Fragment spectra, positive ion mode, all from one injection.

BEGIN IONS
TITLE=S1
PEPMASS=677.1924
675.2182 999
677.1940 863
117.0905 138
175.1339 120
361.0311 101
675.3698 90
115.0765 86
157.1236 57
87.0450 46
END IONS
Not annotated. Retention 540 s.

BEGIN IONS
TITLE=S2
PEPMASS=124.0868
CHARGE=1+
124.0868 999
83.0609 318 C4H7N2+ (C2H3N lost)
106.0652 67
122.0837 49
END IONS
The ion is C6H10N3+. (p = 0.97). Retention 731 s.

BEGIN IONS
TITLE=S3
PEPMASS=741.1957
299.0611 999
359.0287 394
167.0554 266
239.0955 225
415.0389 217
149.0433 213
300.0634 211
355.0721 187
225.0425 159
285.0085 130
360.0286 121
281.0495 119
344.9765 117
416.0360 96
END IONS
No confident match or formula. Retention 600 s.

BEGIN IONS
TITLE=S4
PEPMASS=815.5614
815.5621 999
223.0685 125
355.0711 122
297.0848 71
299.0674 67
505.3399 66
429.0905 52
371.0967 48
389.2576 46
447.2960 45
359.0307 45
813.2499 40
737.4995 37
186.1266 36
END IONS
Unassigned. Retention 589 s.

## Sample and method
Organism or sample type: Leptospira
MS platform: maXis
Method: C18 LC-MS/MS positive mode, maXis
Strain: Manilae
Medium: minimal medium
Study: Leptospira-media-test
Tags: Leptospira media
Accession: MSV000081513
